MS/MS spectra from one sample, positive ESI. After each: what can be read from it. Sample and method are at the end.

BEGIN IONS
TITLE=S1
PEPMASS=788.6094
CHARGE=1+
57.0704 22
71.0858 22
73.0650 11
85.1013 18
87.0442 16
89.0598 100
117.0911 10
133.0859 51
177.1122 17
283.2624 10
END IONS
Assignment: C40H86NO13+; most likely C40H82O13 as [M+NH4]+. No structure assigned. Estimated probability 0.99. tR 494 s.
Fragment ions: 57.0704 C4H9+; 71.0858 C5H11+; 73.0650 C4H9O+; 85.1013 C6H13+; 87.0442 C4H7O2+; 89.0598 C4H9O2+; 117.0911 C6H13O2+; 177.1122 C8H17O4+; 283.2624 C18H35O2+
Ranked candidates for C40H82O13 [M+NH4]+: CCCCCCCCCCCCCCCCOCCOCCOCCOCCOCCOCCOCCOCCOCCOCCOCCOCCO, p=0.30; something else, p=0.70

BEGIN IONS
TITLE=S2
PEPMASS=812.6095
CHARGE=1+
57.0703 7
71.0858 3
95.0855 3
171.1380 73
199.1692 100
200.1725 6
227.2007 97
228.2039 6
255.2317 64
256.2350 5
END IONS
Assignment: C42H86NO13+; most likely C42H82O13 as [M+NH4]+. No structure assigned. Estimated probability 0.98. tR 536 s.
Fragment ions: 57.0703 C4H9+; 171.1380 C10H19O2+; 199.1692 C12H23O2+; 227.2007 C14H27O2+; 255.2317 C16H31O2+
Ranked candidates for C42H82O13 [M+NH4]+: CCCCCCCCCCCC(=O)OCCOCCOCCOCCOCCOCCOCCOCCOCCOCCOC(=O)CCCCCCCCC, p=0.32; CCCCCCCCCCCCCC(=O)OCCOCCOCCOCCOCCOCCOCCOCCOCCOCCOC(=O)CCCCCCC (in silico), p=0.09; something else, p=0.59

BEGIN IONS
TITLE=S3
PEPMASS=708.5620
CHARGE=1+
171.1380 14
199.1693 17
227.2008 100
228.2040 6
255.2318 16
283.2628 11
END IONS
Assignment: C38H78NO10+; most likely C38H74O10 as [M+NH4]+. No structure assigned. Class: Glycerolipids. Estimated probability 0.96. tR 565 s.
Fragment ions: 171.1380 C10H19O2+; 199.1693 C12H23O2+; 227.2008 C14H27O2+; 255.2318 C16H31O2+; 283.2628 C18H35O2+
Ranked candidates for C38H74O10 [M+NH4]+: CCCCCCCCCCCC(=O)OCCOCCOCCOCCOCCOCCOCCOC(=O)CCCCCCCCCCC, p=0.48; something else, p=0.52

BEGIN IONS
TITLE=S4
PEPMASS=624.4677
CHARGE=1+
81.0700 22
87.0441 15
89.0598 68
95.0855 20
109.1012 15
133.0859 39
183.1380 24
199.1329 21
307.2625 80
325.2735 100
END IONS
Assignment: C32H66NO10+; most likely C32H62O10 as [M+NH4]+. No structure assigned. Estimated probability 0.93. tR 427 s.
Fragment ions: 81.0700 C6H9+; 87.0441 C4H7O2+; 89.0598 C4H9O2+; 95.0855 C7H11+; 109.1012 C8H13+; 183.1380 C11H19O2+; 199.1329 C11H19O3+; 307.2625 C20H35O2+; 325.2735 C20H37O3+
Ranked candidates for C32H62O10 [M+NH4]+: CCCCCCC(O)CC=CCCCCCCCC(=O)OCCOCCOCCOCCOCCOCCOCCO (in silico), p=0.10; something else, p=0.90

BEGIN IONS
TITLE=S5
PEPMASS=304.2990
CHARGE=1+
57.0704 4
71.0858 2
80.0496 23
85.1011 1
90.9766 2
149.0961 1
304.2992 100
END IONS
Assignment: Cetylpyridinium, CCCCCCCCCCCCCCCC[n+]1ccccc1 or a close isomer (C21H38N, [M]+). Estimated probability 0.93. tR 453 s.
Fragment ions: 57.0704 C4H9+; 71.0858 C5H11+; 80.0496 C5H6N+; 304.2992 C21H38N+ precursor
Ranked candidates for C21H38N [M]+: Cetylpyridinium, CCCCCCCCCCCCCCCC[n+]1ccccc1, p=0.93; something else, p=0.07

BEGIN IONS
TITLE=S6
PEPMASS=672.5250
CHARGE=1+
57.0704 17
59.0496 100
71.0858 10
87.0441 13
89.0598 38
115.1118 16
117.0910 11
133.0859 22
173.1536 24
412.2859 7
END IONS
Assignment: C34H74NO11+; most likely C34H70O11 as [M+NH4]+. No structure assigned. Estimated probability 0.93. tR 427 s.
Fragment ions: 57.0704 C4H9+; 59.0496 C3H7O+; 71.0858 C5H11+; 87.0441 C4H7O2+; 89.0598 C4H9O2+; 115.1118 C7H15O+; 117.0910 C6H13O2+; 173.1536 C10H21O2+
Ranked candidates for C34H70O11 [M+NH4]+: CCCCOC(C)COC(C)COC(C)COC(C)COC(C)COC(C)COC(C)COC(C)COC(C)COC(C)CO, p=0.20; CCCCOCC(C)OCC(C)OCC(C)OCC(C)OCC(C)OCC(C)OCC(C)OCC(C)OCC(C)OCC(C)O (in silico), p=0.18; something else, p=0.62

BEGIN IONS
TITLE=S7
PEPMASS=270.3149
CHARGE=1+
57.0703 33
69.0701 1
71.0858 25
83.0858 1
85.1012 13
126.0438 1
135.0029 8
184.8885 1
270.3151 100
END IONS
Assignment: The ion is C18H40N+. Class: Organonitrogen compounds. Estimated probability 1.00. tR 491 s.
Fragment ions: 57.0703 C4H9+; 71.0858 C5H11+; 85.1012 C6H13+; 270.3151 C18H40N+ precursor

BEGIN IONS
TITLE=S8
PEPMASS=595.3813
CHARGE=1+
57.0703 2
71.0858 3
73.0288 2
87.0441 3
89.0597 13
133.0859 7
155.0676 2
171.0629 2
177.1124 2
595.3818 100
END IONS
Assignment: C31H56NaO9+; most likely C31H56O9 as [M+Na]+. No structure assigned. Class: Benzene and substituted derivatives. Estimated probability 0.96. tR 406 s.
Fragment ions: 57.0703 C4H9+; 71.0858 C5H11+; 73.0288 C3H5O2+; 87.0441 C4H7O2+; 155.0676 C6H12NaO3+; 171.0629 C6H12NaO4+; 595.3818 C31H56NaO9+ precursor
Ranked candidates for C31H56O9 [M+Na]+: CCCCCCC(C)(C)c1ccc(OCCOCCOCCOCCOCCOCCOCCOCCO)cc1, p=0.20; CCCCCCCCCc1ccc(OCCOCCOCCOCCOCCOCCOCCOCCO)cc1, p=0.07; something else, p=0.73

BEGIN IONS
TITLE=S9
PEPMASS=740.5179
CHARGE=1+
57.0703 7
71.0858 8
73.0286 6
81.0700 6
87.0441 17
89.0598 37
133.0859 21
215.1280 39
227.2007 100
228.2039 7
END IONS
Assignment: C37H74NO13+; most likely C37H70O13 as [M+NH4]+. No structure assigned. Estimated probability 0.92. tR 444 s.
Fragment ions: 57.0703 C4H9+; 71.0858 C5H11+; 73.0286 C3H5O2+; 81.0700 C6H9+; 87.0441 C4H7O2+; 89.0598 C4H9O2+; 215.1280 C11H19O4+; 227.2007 C14H27O2+
Ranked candidates for C37H70O13 [M+NH4]+: CCCCCCCCCCCC(=O)OCCOCCOCCOCCOCCOCCOCCOCCOC(=O)CCCCCCCC(=O)O (in silico), p=0.15; C#CCOCCOCCOCCOCCOCCOCCOCCOCCOCCOCCOCCOC(=O)CCCCCCCCCCC, p=0.03; something else, p=0.82

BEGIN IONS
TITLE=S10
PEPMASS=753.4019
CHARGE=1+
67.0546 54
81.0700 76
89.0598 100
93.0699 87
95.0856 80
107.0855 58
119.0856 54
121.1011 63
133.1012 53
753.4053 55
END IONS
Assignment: Ion C39H61O14+; neutral C39H60O14, RDBE 10; structure open. tR 425 s.
Fragment ions: 67.0546 C5H7+; 81.0700 C6H9+; 89.0598 C4H9O2+; 93.0699 C7H9+; 95.0856 C7H11+; 107.0855 C8H11+; 119.0856 C9H11+; 121.1011 C9H13+; 753.4053 C39H61O14+ precursor

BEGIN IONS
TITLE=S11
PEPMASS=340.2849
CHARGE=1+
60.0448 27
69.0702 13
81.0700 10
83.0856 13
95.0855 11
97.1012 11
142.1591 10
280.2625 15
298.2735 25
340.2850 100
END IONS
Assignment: C20H38NO3+; most likely C20H37NO3 as [M+H]+. No structure assigned. Class: Fatty Acyls. Estimated probability 0.80. tR 426 s.
Fragment ions: 60.0448 C2H6NO+; 69.0702 C5H9+; 81.0700 C6H9+; 83.0856 C6H11+; 95.0855 C7H11+; 97.1012 C7H13+; 142.1591 C9H20N+; 280.2625 C18H34NO+ (C2H4O2 lost); 298.2735 C18H36NO2+ (C2H2O lost); 340.2850 C20H38NO3+ precursor

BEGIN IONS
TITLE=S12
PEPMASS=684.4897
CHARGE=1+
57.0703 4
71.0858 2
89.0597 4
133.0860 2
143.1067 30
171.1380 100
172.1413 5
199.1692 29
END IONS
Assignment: C34H70NO12+; most likely C34H66O12 as [M+NH4]+. No structure assigned. Class: Fatty Acyls. Estimated probability 0.99. tR 451 s.
Fragment ions: 57.0703 C4H9+; 143.1067 C8H15O2+; 171.1380 C10H19O2+; 199.1692 C12H23O2+
Ranked candidates for C34H66O12 [M+NH4]+: CCCCCCCC(=O)OCCOCCOCCOCCOCCOCCOCCOCCOCCOC(=O)CCCCCCC, p=0.43; CCCCCCCCCC(=O)OCCOCCOCCOCCOCCOCCOCCOCCOCCOC(=O)CCCCC, p=0.36; CCCCCCCC(=O)OCCOCCOCCOCCOCCOCCOCCOCCOCCOC(=O)C(CC)CCCC, p=0.03; something else, p=0.18

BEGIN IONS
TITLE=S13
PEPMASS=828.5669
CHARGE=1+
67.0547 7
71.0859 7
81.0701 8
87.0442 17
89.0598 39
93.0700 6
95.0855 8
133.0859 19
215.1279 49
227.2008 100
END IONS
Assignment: C41H82NO15+; most likely C41H78O15 as [M+NH4]+. No structure assigned. Estimated probability 0.92. tR 441 s.
Fragment ions: 67.0547 C5H7+; 71.0859 C5H11+; 81.0701 C6H9+; 87.0442 C4H7O2+; 89.0598 C4H9O2+; 93.0700 C7H9+; 95.0855 C7H11+; 215.1279 C11H19O4+; 227.2008 C14H27O2+
Ranked candidates for C41H78O15 [M+NH4]+: CCCCCCCCCCCC(=O)OCCOCCOCCOCCOCCOCCOCCOCCOCCOCCOC(=O)CCCCCCCC(=O)O (in silico), p=0.15; something else, p=0.85

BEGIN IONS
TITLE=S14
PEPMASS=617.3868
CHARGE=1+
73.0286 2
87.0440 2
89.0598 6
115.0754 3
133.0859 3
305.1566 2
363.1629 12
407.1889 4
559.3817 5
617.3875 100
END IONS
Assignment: C30H58NaO11+; most likely C30H58O11 as [M+Na]+. No structure assigned. Estimated probability 0.99. tR 437 s.
Fragment ions: 73.0286 C3H5O2+; 87.0440 C4H7O2+; 89.0598 C4H9O2+; 115.0754 C6H11O2+; 305.1566 C12H26NaO7+; 363.1629 C14H28NaO9+; 407.1889 C16H32NaO10+; 617.3875 C30H58NaO11+ precursor
Ranked candidates for C30H58O11 [M+Na]+: CCCCCCCCCCCCCC(=O)OCCOCCOCCOCCOCCOCCOCCOCC(=O)O (in silico), p=0.22; something else, p=0.78

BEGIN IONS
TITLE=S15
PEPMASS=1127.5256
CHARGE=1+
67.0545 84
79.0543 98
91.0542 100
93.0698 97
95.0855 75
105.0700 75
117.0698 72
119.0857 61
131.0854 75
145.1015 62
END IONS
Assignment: Formula only (level 4): C55H82O24, [M+H]+. tR 417 s.
Fragment ions: 67.0545 C5H7+; 79.0543 C6H7+; 91.0542 C7H7+; 93.0698 C7H9+; 95.0855 C7H11+; 105.0700 C8H9+; 117.0698 C9H9+; 119.0857 C9H11+; 131.0854 C10H11+; 145.1015 C11H13+

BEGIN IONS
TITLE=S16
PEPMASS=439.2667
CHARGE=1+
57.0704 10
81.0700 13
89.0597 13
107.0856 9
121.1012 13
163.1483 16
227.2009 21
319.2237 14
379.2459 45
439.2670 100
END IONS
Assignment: C22H40NaO7+; most likely C22H40O7 as [M+Na]+. No structure assigned. Estimated probability 0.99. tR 413 s.
Fragment ions: 57.0704 C4H9+; 81.0700 C6H9+; 89.0597 C4H9O2+; 107.0856 C8H11+; 121.1012 C9H13+; 163.1483 C12H19+; 227.2009 C14H27O2+; 319.2237 C18H32NaO3+; 379.2459 C20H36NaO5+ (C2H4O2 lost); 439.2670 C22H40NaO7+ precursor

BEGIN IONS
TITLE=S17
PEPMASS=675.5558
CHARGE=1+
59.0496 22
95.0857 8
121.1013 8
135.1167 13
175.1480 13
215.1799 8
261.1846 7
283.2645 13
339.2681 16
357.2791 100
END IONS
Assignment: The ion is C42H75O6+. Estimated probability 0.90. tR 562 s.
Fragment ions: 59.0496 C3H7O+; 95.0857 C7H11+; 121.1013 C9H13+; 135.1167 C10H15+; 175.1480 C13H19+; 215.1799 C16H23+; 261.1846 C17H25O2+; 283.2645 C18H35O2+; 339.2681 C24H35O+; 357.2791 C24H37O2+

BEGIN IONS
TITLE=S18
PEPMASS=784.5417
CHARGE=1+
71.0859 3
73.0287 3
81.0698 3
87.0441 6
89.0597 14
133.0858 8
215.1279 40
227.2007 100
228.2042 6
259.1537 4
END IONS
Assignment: C39H78NO14+; most likely C39H74O14 as [M+NH4]+. No structure assigned. Estimated probability 0.94. tR 442 s.
Fragment ions: 87.0441 C4H7O2+; 89.0597 C4H9O2+; 215.1279 C11H19O4+; 227.2007 C14H27O2+; 259.1537 C13H23O5+

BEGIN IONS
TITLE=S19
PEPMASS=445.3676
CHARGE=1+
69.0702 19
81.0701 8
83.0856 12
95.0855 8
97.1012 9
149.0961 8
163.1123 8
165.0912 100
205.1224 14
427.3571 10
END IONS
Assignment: The ion is C29H49O3+. Class: Prenol lipids. Estimated probability 1.00. tR 476 s.
Fragment ions: 69.0702 C5H9+; 81.0701 C6H9+; 83.0856 C6H11+; 95.0855 C7H11+; 97.1012 C7H13+; 149.0961 C10H13O+; 163.1123 C11H15O+; 165.0912 C10H13O2+; 205.1224 C13H17O2+; 427.3571 C29H47O2+ (H2O lost)

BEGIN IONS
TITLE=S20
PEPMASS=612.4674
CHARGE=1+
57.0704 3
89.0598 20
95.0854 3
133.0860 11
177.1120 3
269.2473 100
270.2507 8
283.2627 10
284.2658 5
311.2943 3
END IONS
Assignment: C31H66NO10+; most likely C31H62O10 as [M+NH4]+. No structure assigned. Class: Fatty Acyls. Estimated probability 0.98. tR 459 s.
Fragment ions: 89.0598 C4H9O2+; 269.2473 C17H33O2+; 283.2627 C18H35O2+
Ranked candidates for C31H62O10 [M+NH4]+: CCCCCCCCCCCCCCC(=O)OCCOCCOCCOCCOCCOCCOCCOCCO (in silico), p=0.17; CC(C)CCCCCCCCCCCC(=O)OCCOCCOCCOCCOCCOCCOCCOCCO (in silico), p=0.03; something else, p=0.80

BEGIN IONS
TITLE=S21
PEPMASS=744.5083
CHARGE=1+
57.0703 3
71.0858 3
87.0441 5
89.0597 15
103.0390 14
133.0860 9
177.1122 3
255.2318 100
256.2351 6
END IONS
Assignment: C36H74NO14+; most likely C36H70O14 as [M+NH4]+. No structure assigned. Class: Carboxylic acids and derivatives. Estimated probability 0.91. tR 435 s.
Fragment ions: 87.0441 C4H7O2+; 89.0597 C4H9O2+; 103.0390 C4H7O3+; 255.2318 C16H31O2+
Ranked candidates for C36H70O14 [M+NH4]+: CCCCCCCCCCCCCC(=O)OCCOCCOCCOCCOCCOCCOCCOCCOCCOCCOCC(=O)O (in silico), p=0.19; something else, p=0.81

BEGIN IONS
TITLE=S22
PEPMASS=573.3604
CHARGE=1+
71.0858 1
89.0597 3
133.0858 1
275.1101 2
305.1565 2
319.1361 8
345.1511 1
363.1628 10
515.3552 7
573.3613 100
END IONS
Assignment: C28H54NaO10+; most likely C28H54O10 as [M+Na]+. No structure assigned. Estimated probability 0.98. tR 437 s.
Fragment ions: 71.0858 C5H11+; 89.0597 C4H9O2+; 275.1101 C10H20NaO7+; 305.1565 C12H26NaO7+; 319.1361 C12H24NaO8+; 345.1511 C14H26NaO8+; 363.1628 C14H28NaO9+; 515.3552 C26H52NaO8+ (C2H2O2 lost); 573.3613 C28H54NaO10+ precursor
Ranked candidates for C28H54O10 [M+Na]+: CCCCCCCCCCCCCC(=O)OCCOCCOCCOCCOCCOCCOCC(=O)O (in silico), p=0.11; something else, p=0.89

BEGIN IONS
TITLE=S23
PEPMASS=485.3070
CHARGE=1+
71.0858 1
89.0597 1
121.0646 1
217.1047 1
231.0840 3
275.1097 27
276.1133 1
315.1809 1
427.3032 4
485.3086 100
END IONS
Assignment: C24H46NaO8+; most likely C24H46O8 as [M+Na]+. No structure assigned. Class: Carboxylic acids and derivatives. Estimated probability 0.90. tR 439 s.
Fragment ions: 231.0840 C8H16NaO6+; 275.1097 C10H20NaO7+; 427.3032 C22H44NaO6+ (C2H2O2 lost); 485.3086 C24H46NaO8+ precursor
Ranked candidates for C24H46O8 [M+Na]+: CCCCCCCCCCCCCC(=O)OCCOCCOCCOCCOCC(=O)O (in silico), p=0.21; something else, p=0.79

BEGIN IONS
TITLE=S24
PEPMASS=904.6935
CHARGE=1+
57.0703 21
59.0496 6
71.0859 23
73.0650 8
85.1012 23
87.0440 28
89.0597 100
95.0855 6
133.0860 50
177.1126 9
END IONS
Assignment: C46H98NO15+; most likely C46H94O15 as [M+NH4]+. No structure assigned. Estimated probability 0.91. tR 528 s.
Fragment ions: 57.0703 C4H9+; 59.0496 C3H7O+; 71.0859 C5H11+; 73.0650 C4H9O+; 85.1012 C6H13+; 87.0440 C4H7O2+; 89.0597 C4H9O2+; 95.0855 C7H11+; 177.1126 C8H17O4+
Ranked candidates for C46H94O15 [M+NH4]+: CCCCCCCCCCCCCCCCCCOCCOCCOCCOCCOCCOCCOCCOCCOCCOCCOCCOCCOCCOCCO, p=0.49; something else, p=0.51

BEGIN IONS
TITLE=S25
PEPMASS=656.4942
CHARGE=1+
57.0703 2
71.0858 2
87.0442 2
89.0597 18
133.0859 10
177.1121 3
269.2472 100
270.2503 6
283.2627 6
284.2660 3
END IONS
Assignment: C33H70NO11+; most likely C33H66O11 as [M+NH4]+. No structure assigned. Estimated probability 0.91. tR 457 s.
Fragment ions: 89.0597 C4H9O2+; 269.2472 C17H33O2+; 283.2627 C18H35O2+
Ranked candidates for C33H66O11 [M+NH4]+: CCCCCCCCCCCCCCC(=O)OCCOCCOCCOCCOCCOCCOCCOCCOCCO (in silico), p=0.16; CC(C)CCCCCCCCCCCC(=O)OCCOCCOCCOCCOCCOCCOCCOCCOCCO (in silico), p=0.03; something else, p=0.81

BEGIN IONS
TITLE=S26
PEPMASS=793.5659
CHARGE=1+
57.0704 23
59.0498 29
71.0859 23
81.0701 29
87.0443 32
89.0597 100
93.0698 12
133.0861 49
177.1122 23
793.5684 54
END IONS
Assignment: C40H82NaO13+; most likely C40H82O13 as [M+Na]+. No structure assigned. Class: Organooxygen compounds. Another ion of the same compound would help confirm this. Estimated probability 0.92. tR 494 s.
Fragment ions: 57.0704 C4H9+; 59.0498 C3H7O+; 71.0859 C5H11+; 81.0701 C6H9+; 87.0443 C4H7O2+; 89.0597 C4H9O2+; 93.0698 C7H9+; 177.1122 C8H17O4+; 793.5684 C40H82NaO13+ precursor

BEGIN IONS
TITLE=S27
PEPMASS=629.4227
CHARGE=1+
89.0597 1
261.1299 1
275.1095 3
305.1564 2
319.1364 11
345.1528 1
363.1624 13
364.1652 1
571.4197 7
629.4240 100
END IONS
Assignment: C32H62NaO10+; most likely C32H62O10 as [M+Na]+. No structure assigned. Class: Carboxylic acids and derivatives. Estimated probability 0.95. tR 511 s.
Fragment ions: 89.0597 C4H9O2+; 261.1299 C10H22NaO6+; 275.1095 C10H20NaO7+; 305.1564 C12H26NaO7+; 319.1364 C12H24NaO8+; 363.1624 C14H28NaO9+; 629.4240 C32H62NaO10+ precursor
Ranked candidates for C32H62O10 [M+Na]+: CCCCCCCCCCCCCCCCCC(=O)OCCOCCOCCOCCOCCOCCOCC(=O)O, p=0.51; something else, p=0.49

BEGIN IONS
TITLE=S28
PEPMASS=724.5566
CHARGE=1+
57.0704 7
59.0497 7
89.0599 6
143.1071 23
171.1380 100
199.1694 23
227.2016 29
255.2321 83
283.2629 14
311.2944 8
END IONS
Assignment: C38H78NO11+; most likely C38H74O11 as [M+NH4]+. No structure assigned. Estimated probability 0.93. tR 544 s.
Fragment ions: 57.0704 C4H9+; 59.0497 C3H7O+; 143.1071 C8H15O2+; 171.1380 C10H19O2+; 199.1694 C12H23O2+; 227.2016 C14H27O2+; 255.2321 C16H31O2+; 283.2629 C18H35O2+; 311.2944 C20H39O2+
Ranked candidates for C38H74O11 [M+NH4]+: CCCCCCCCCCCCCC(=O)OCCOCCOCCOCCOCCOCCOCCOCCOC(=O)CCCCCCC (in silico), p=0.15; CCCCCCCCCCCCCC(=O)OCCOCCOCCOCCOCCOCCOCCOCCOC(=O)C(CC)CCCC (in silico), p=0.04; CCCCCCCCCCCC(=O)OCCOCCOCCOCCOCCOCCOCCOCCOC(=O)CCCCCCCCC, p=0.03; something else, p=0.78

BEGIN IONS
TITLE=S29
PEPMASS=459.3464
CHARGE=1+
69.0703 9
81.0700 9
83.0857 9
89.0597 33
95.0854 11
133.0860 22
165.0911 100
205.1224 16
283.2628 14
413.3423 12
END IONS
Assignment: C29H47O4+; most likely C29H46O4 as [M+H]+. No structure assigned. Estimated probability 0.94. tR 465 s.
Fragment ions: 69.0703 C5H9+; 81.0700 C6H9+; 83.0857 C6H11+; 95.0854 C7H11+; 165.0911 C10H13O2+; 205.1224 C13H17O2+; 283.2628 C18H35O2+; 413.3423 C28H45O2+ (CH2O2 lost)
Ranked candidates for C29H46O4 [M+H]+: CC(=CCCC(C)CCCC(C)CCCC1(C)CCc2c(C)c(O)c(C)c(C)c2O1)C(=O)O (in silico), p=0.12; Cc1c(C)c2c(c(C=O)c1O)CCC(C)(C(=O)CCC(C)CCCC(C)CCCC(C)C)O2, p=0.03; something else, p=0.85

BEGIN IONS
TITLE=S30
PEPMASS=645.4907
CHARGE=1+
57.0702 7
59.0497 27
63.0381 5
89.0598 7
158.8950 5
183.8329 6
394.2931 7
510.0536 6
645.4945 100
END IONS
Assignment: C34H70NaO9+; most likely C34H70O9 as [M+Na]+. No structure assigned. Class: Organooxygen compounds. Another ion of the same compound would help confirm this. Estimated probability 0.92. tR 537 s.
Fragment ions: 57.0702 C4H9+; 59.0497 C3H7O+; 645.4945 C34H70NaO9+ precursor

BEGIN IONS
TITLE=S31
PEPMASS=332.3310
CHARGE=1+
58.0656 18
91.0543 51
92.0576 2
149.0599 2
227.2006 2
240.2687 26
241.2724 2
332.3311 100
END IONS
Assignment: The ion is C23H42N+. Class: Benzene and substituted derivatives. Estimated probability 1.00. tR 446 s.
Fragment ions: 58.0656 C3H8N+; 91.0543 C7H7+; 240.2687 C16H34N+ (C7H8 lost); 332.3311 C23H42N+ precursor

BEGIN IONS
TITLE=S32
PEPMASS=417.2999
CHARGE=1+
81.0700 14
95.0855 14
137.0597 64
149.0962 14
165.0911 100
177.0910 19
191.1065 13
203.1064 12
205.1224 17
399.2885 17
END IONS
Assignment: Tentative composition C26H41O4+. Estimated probability 0.76. tR 414 s.
Fragment ions: 81.0700 C6H9+; 95.0855 C7H11+; 137.0597 C8H9O2+; 149.0962 C10H13O+; 165.0911 C10H13O2+; 177.0910 C11H13O2+; 191.1065 C12H15O2+; 203.1064 C13H15O2+; 205.1224 C13H17O2+; 399.2885 C26H39O3+ (H2O lost)

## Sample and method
Organism: Homo sapiens
Instrument: Q Exactive
Study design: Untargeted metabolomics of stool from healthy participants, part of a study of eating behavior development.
Sample: material: stool; clinical group: healthy; method: C18 RP-UHPLC, Q Exactive, positive mode; extract: ethanol-water (9:1)
Dataset: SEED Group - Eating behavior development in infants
